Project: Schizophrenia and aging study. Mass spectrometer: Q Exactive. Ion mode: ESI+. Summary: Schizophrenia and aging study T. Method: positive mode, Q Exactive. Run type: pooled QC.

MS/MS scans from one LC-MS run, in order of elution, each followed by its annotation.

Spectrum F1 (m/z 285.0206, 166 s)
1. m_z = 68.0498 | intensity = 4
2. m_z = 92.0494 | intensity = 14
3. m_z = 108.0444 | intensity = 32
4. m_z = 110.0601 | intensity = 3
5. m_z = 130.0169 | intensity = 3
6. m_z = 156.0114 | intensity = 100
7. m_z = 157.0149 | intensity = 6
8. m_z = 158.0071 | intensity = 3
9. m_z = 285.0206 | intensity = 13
Fragment formulas: 156.0114 C6H6NO2S+, 108.0444 C6H6NO+, 92.0494 C6H6N+. The ion is C10H10ClN4O2S+. Likely class: Benzene and substituted derivatives. Estimated probability 1.00.

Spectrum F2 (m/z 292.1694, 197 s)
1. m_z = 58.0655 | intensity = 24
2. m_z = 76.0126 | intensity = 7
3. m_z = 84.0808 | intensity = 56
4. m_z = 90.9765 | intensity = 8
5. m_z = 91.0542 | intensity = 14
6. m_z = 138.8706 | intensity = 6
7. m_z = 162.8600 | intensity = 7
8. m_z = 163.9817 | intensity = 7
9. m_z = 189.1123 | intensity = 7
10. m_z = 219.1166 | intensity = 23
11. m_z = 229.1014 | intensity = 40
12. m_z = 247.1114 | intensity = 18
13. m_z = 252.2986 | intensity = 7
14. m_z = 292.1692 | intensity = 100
Fragments: 229.1014 C18H13+, 219.1166 C17H15+, 84.0808 C5H10N+, 58.0655 C3H8N+. Ion C20H22NO+, likely [M+H]+ of C20H21NO; structure open. Likely class: Dibenzocycloheptenes. Estimated probability 0.92.
Candidates for C20H21NO [M+H]+, with the chance of each: CN(C)CCC=C1c2ccccc2C2OC2c2ccccc21, p=22% | CN(C)CCC=C1c2ccccc2CC(=O)c2ccccc21 (in silico), p=6% | CN(C)CC1CC2=C(O1)c1ccccc1Cc1ccccc12, p=3% | something else, p=69%

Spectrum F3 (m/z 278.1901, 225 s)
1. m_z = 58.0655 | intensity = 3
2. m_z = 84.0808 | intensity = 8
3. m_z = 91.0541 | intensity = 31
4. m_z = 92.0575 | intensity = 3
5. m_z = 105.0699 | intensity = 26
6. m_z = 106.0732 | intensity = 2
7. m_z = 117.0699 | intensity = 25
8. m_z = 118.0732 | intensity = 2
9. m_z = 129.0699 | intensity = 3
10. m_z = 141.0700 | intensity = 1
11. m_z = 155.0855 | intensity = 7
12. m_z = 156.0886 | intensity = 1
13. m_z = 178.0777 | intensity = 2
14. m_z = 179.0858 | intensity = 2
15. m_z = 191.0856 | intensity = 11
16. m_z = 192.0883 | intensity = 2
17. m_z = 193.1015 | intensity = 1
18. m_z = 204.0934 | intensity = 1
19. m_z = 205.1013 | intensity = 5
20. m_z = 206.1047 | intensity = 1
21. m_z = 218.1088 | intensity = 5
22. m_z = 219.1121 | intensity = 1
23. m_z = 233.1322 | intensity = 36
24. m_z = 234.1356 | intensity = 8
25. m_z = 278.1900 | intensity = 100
Peaks explained: 233.1322 C18H17+, 91.0541 C7H7+. [M+H]+, C20H23N, c1cccc2c1C(=CCCN(C)C)c1ccccc1CC2, Amitriptyline [level 2] No standard was run, so an isomer is possible. Compound class: Benzenoids / Dibenzocycloheptenes.

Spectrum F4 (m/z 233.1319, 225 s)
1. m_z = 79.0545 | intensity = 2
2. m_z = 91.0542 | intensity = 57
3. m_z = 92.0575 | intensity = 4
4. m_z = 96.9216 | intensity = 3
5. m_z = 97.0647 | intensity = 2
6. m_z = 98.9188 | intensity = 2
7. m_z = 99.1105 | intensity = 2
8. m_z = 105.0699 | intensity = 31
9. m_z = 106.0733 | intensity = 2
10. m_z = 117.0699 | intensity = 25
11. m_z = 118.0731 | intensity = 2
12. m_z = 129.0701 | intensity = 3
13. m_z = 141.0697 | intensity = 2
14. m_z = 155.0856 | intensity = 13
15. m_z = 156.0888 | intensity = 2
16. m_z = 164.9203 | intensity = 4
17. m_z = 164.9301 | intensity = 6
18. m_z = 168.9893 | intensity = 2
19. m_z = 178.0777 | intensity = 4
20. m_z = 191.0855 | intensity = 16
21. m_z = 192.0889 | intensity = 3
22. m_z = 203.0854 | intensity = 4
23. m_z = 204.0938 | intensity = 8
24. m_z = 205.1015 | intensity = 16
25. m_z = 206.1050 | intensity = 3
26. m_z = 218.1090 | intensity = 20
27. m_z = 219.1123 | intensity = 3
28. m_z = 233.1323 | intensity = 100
The ion is C18H17+. Estimated probability 1.00.
Candidates, with the chance of each: C=CC=C1c2ccccc2CCc2ccccc21 as [M+H]+, p=11% | OCCC=C1c2ccccc2CCc2ccccc21 as [M+H-H2O]+, p=3% | something else, p=86%

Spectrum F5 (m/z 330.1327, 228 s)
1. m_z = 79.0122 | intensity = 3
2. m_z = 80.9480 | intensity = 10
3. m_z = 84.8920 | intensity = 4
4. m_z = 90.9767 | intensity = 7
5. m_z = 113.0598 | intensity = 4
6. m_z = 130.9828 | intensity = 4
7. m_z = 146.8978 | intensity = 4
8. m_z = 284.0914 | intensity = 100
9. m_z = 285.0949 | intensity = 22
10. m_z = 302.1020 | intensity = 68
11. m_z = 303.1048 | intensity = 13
Peaks explained: 302.1020 C16H16NO5+, 284.0914 C16H14NO4+, 113.0598 C6H9O2+. Ion C18H20NO5+, likely [M+H]+ of C18H19NO5; structure open. Estimated probability 0.97.

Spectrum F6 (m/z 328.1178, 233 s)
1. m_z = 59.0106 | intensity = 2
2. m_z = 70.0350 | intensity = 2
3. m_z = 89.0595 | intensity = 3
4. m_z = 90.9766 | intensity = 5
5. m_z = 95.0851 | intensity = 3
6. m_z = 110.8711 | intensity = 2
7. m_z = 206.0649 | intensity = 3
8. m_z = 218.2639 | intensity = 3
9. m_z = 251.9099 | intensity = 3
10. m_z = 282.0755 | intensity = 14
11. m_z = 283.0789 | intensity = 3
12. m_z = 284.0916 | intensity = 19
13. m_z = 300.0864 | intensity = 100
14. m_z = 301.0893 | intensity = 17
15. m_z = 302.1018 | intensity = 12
Ion C18H18NO5+, likely [M+H]+ of C18H17NO5; structure open. Estimated probability 0.90.

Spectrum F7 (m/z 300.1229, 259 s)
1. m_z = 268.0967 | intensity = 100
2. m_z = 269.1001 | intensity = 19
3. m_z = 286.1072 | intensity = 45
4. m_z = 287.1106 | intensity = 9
Fragment formulas: 286.1072 C16H16NO4+, 268.0967 C16H14NO3+. Ion C17H18NO4+, likely [M+H]+ of C17H17NO4; structure open. Likely class: Coumarins and derivatives. Estimated probability 0.98.
Candidates for C17H17NO4 [M+H]+, with the chance of each: COC(=O)c1cc2cc3c4c(c2oc1=O)CCCN4CCC3 (in silico), p=20% | something else, p=80%

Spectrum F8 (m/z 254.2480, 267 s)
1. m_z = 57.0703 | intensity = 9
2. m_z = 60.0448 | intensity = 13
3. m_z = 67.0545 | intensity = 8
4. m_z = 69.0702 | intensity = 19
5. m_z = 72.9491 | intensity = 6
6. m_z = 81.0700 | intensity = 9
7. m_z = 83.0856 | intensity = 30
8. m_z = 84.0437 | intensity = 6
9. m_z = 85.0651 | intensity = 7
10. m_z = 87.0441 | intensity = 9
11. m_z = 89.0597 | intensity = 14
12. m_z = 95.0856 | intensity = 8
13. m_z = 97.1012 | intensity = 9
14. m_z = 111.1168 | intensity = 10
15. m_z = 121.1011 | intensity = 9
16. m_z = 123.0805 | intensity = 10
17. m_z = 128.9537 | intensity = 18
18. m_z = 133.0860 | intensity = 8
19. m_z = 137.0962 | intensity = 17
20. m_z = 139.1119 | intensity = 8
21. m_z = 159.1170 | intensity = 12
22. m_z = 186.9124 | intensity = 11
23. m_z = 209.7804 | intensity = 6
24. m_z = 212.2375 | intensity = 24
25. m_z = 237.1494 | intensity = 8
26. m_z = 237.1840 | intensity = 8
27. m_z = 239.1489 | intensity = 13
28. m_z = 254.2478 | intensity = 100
Fragments: 212.2375 C14H30N+, 137.0962 C9H13O+, 83.0856 C6H11+, 69.0702 C5H9+. The ion is C16H32NO+. Estimated probability 0.95.

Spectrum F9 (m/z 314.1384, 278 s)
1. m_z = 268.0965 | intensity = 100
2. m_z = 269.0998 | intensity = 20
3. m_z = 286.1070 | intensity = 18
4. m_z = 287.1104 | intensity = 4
C18H19NO4, seen as [M+H]+; assigned to Coumarin 314, CCOC(=O)c1cc2cc3c4c(c2oc1=O)CCCN4CCC3. Likely class: Coumarins and derivatives. Estimated probability 0.93.
Candidates for C18H19NO4 [M+H]+, with the chance of each: Coumarin 314, CCOC(=O)c1cc2cc3c4c(c2oc1=O)CCCN4CCC3, p=93% | something else, p=7%

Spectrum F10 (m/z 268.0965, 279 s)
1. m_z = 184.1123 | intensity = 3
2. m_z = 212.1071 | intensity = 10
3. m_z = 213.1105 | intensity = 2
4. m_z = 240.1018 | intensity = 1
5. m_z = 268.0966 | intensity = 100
Fragments: 212.1071 C14H14NO+, 184.1123 C13H14N+. The ion is C16H14NO3+. Likely class: Coumarins and derivatives. Estimated probability 0.99.
Candidates for C16H15NO4 [M+H-H2O]+, with the chance of each: Coumarin 343, O=C(O)c1cc2cc3c4c(c2oc1=O)CCCN4CCC3, p=30% | something else, p=70%

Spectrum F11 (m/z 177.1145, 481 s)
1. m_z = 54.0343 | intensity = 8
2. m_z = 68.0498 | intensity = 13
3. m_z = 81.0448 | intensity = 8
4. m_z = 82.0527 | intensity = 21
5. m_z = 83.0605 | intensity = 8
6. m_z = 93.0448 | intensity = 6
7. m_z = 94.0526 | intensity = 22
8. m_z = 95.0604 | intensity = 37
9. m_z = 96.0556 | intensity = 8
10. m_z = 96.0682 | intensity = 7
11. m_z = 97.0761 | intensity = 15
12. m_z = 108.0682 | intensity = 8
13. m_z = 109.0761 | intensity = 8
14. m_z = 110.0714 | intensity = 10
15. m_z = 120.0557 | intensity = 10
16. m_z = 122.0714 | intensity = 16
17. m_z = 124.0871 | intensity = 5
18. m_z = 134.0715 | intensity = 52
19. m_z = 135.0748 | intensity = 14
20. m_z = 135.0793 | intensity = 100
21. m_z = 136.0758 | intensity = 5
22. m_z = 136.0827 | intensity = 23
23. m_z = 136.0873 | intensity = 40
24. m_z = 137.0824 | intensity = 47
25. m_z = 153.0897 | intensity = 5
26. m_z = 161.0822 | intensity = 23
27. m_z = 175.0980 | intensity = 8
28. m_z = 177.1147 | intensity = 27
Main product ions: 137.0824 C6H9N4+, 134.0715 C7H8N3+. The ion is C9H13N4+. Estimated probability 0.91.
